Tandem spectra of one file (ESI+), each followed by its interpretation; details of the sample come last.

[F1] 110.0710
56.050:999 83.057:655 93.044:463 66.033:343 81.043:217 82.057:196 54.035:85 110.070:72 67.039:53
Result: The ion is C5H8N3+. May be an in-source fragment. (p = 1.00). It comes off at 399 s.
Annotated peaks: 110.070: C5H8N3+ (precursor) | 93.044: C5H5N2+ loss of NH3 | 66.033: C4H4N+ loss of CH4N2 | 56.050: C3H6N+ loss of C2H2N2 | 54.035: C3H4N+ loss of C2H4N2

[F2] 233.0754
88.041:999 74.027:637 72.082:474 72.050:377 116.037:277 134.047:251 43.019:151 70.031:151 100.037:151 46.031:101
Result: Likely formula C8H12N2O6 ([M+H]+, ion C8H13N2O6+). (p = 0.94). It comes off at 403 s.
Chance of each structure for C8H12N2O6 [M+H]+: 2-[(2-acetamidoacetyl)amino]butanedioic acid, CC(=O)NCC(=O)NC(CC(=O)O)C(=O)O, p=28% | something else, p=72%
Annotated peaks: 88.041: C3H6NO2+ | 72.082: C4H10N+ | 43.019: C2H3O+

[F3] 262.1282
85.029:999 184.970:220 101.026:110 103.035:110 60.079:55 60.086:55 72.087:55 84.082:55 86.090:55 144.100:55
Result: CAR 4:1;O2, C11H19NO6, [M+H]+; acylcarnitine by its class-specific fragments. It comes off at 405 s.
Annotated peaks: 85.029: C4H5O2+ | 84.082: C5H10N+

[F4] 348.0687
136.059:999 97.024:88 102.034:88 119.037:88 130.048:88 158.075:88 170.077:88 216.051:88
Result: adenosine 5'-monophosphate, Nc1ncnc2c1ncn2C1OC(COP(=O)(O)O)C(O)C1O or a close isomer (C10H14N5O7P, [M+H]+). Class: Purine nucleotides. (p = 0.92). It comes off at 405 s.
Chance of each structure for C10H14N5O7P [M+H]+: adenosine 5'-monophosphate, Nc1ncnc2c1ncn2C1OC(COP(=O)(O)O)C(O)C1O, p=37% | 2'-Adenylic acid, Nc1ncnc2c1ncn2C1OC(CO)C(O)C1OP(=O)(O)O, p=4% | 3'-AMP, Nc1ncnc2c1ncn2C1OC(CO)C(OP(=O)(O)O)C1O, p=3% | something else, p=56%
Annotated peaks: 136.059: C4H10NO4+ | 102.034: C7H4N+

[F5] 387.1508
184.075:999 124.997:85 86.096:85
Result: The ion is C13H28N2O9P+. (p = 0.98). It comes off at 405 s.
Chance of each structure for C13H27N2O9P [M+H]+: CC(=O)NC1C(OP(=O)([O-])OCC[N+](C)(C)C)OC(CO)C(O)C1O (in silico), p=11% | something else, p=89%
Annotated peaks: 124.997: C4HN2O3+ | 86.096: C5H12N+

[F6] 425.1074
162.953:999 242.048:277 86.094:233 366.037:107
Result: The ion is C13H27KN2O9P+. This ion alone may not settle the call. (p = 0.94). It comes off at 405 s.
Annotated peaks: 366.037: C10H18KNO9P+ loss of C3H9N

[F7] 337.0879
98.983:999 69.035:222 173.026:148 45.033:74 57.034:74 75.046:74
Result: Likely formula C9H21O11P ([M+H]+, ion C9H22O11P+). (p = 0.93). It comes off at 407 s.
Chance of each structure for C9H21O11P [M+H]+: O=P(O)(OCC(O)CO)OCC(O)C(O)C(O)C(O)CO (in silico), p=17% | something else, p=83%
Annotated peaks: 98.983: H4O4P+ | 69.035: C4H5O+ | 57.034: C3H5O+ | 45.033: C2H5O+

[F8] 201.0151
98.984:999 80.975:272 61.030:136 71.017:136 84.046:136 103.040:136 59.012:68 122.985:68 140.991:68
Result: Likely formula C4H9O7P ([M+H]+, ion C4H10O7P+). (p = 0.94). It comes off at 413 s.
Chance of each structure for C4H9O7P [M+H]+: COC(=O)C(O)COP(=O)(O)O (in silico), p=20% | Erythrose 4-phosphate, O=CC(O)C(O)COP(=O)(O)O, p=9% | something else, p=71%
Annotated peaks: 122.985: C2H4O4P+ loss of C2H6O3 | 98.984: H4O4P+ | 80.975: H2O3P+ | 59.012: C2H3O2+

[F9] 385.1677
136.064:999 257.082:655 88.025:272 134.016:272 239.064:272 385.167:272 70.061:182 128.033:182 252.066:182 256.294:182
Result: Likely formula C14H26N4O7 ([M+Na]+, ion C14H26N4NaO7+). This ion alone may not settle the call. (p = 0.92). It comes off at 415 s.
Annotated peaks: 385.167: C14H26N4NaO7+ (precursor) | 239.064: C8H12N2NaO5+ | 128.033: C5H6NO3+

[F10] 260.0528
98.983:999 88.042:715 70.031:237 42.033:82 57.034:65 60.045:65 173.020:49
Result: The ion is C6H15NO8P+. (p = 0.99). It comes off at 421 s.
Annotated peaks: 173.020: C3H10O6P+ loss of C3H5NO2 | 98.983: H4O4P+ | 60.045: C2H6NO+ | 57.034: C3H5O+ | 42.033: C2H4N+

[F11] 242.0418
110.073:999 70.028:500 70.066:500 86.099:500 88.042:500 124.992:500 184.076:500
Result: The ion is C6H13NO7P+. This ion alone may not settle the call. (p = 0.95). It comes off at 421 s.
Annotated peaks: 70.066: C4H8N+ | 70.028: C3H4NO+

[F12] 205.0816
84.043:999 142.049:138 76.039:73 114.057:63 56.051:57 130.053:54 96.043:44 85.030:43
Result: Putatively Glutamylglycine (C7H12N2O5, [M+H]+): NC(CCC(=O)NCC(=O)O)C(=O)O. It comes off at 425 s.
Annotated peaks: 142.049: C6H8NO3+ loss of CH5NO2 | 84.043: C4H6NO+ | 76.039: C2H6NO2+

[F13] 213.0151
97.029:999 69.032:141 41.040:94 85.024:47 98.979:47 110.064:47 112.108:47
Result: The ion is C5H10O7P+. (p = 0.99). It comes off at 429 s.
Chance of each structure for C5H11O8P [M+H-H2O]+: Ribulose 5-phosphate, O=C(CO)C(O)C(O)COP(=O)(O)O, p=30% | Ribose 5-phosphate, O=P(O)(O)OCC1OC(O)C(O)C1O, p=25% | something else, p=45%
Annotated peaks: 97.029: C5H5O2+ | 69.032: C4H5O+ | 41.040: C3H5+

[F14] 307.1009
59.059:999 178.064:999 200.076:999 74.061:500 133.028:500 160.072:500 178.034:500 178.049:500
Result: Likely formula C11H16N4O5 ([M+Na]+, ion C11H16N4NaO5+). Class: Carboxylic acids and derivatives. This ion alone may not settle the call. (p = 0.93). It comes off at 434 s.
Annotated peaks: 133.028: C8H5O2+ | 74.061: C3H8NO+ | 59.059: C2H7N2+

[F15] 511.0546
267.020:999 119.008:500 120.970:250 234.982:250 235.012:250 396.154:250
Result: The ion is C12H26NaO16P2+. This ion alone may not settle the call. (p = 0.90). It comes off at 434 s.

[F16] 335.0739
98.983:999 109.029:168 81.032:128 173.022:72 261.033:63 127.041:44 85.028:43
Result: Likely formula C9H19O11P ([M+H]+, ion C9H20O11P+). (p = 0.99). It comes off at 439 s.
Chance of each structure for C9H19O11P [M+H]+: Glycerylphosphoinositol, O=P(O)(OCC(O)CO)OC1C(O)C(O)C(O)C(O)C1O, p=39% | O=P(O)(OCC(O)CO)OC1OC(CO)C(O)C(O)C1O, p=4% | O=P(O)(OC(CO)CO)OC1C(O)C(O)C(O)C(O)C1O (in silico), p=3% | something else, p=54%
Annotated peaks: 173.022: C3H10O6P+ | 109.029: C6H5O2+ | 98.983: H4O4P+ | 85.028: C4H5O2+

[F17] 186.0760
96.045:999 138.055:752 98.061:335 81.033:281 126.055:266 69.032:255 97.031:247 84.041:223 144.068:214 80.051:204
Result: The ion is C8H12NO4+. (p = 1.00). It comes off at 441 s.
Annotated peaks: 138.055: C7H8NO2+ loss of CH4O2 | 126.055: C6H8NO2+ loss of C2H4O2 | 98.061: C5H8NO+ loss of C3H4O3 | 96.045: C5H6NO+ loss of C3H6O3 | 81.033: C5H5O+ | 80.051: C5H6N+ | 69.032: C4H5O+

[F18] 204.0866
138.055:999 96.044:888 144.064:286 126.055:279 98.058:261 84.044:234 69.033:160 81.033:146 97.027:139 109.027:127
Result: The ion is C8H14NO5+. (p = 1.00). It comes off at 441 s.
Annotated peaks: 144.064: C6H10NO3+ loss of C2H4O2 | 138.055: C7H8NO2+ loss of CH6O3 | 126.055: C6H8NO2+ loss of C2H6O3 | 109.027: C6H5O2+ loss of C2H9NO3 | 97.027: C5H5O2+ | 96.044: C5H6NO+ | 84.044: C4H6NO+ | 81.033: C5H5O+ | 69.033: C4H5O+

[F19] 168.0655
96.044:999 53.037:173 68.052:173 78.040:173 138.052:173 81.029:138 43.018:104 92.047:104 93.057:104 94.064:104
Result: The ion is C8H10NO3+. (p = 0.99). It comes off at 441 s.
Annotated peaks: 96.044: C5H6NO+ loss of C3H4O2 | 94.064: C6H8N+ loss of C2H2O3 | 53.037: C4H5+ | 43.018: C2H3O+

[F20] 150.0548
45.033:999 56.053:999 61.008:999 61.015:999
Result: The ion is C8H8NO2+. This ion alone may not settle the call. (p = 0.97). It comes off at 442 s.
Annotated peaks: 45.033: C2H5O+

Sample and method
Species: Homo sapiens
Acquired on: ABI Sciex 6600 TripleTOF
Run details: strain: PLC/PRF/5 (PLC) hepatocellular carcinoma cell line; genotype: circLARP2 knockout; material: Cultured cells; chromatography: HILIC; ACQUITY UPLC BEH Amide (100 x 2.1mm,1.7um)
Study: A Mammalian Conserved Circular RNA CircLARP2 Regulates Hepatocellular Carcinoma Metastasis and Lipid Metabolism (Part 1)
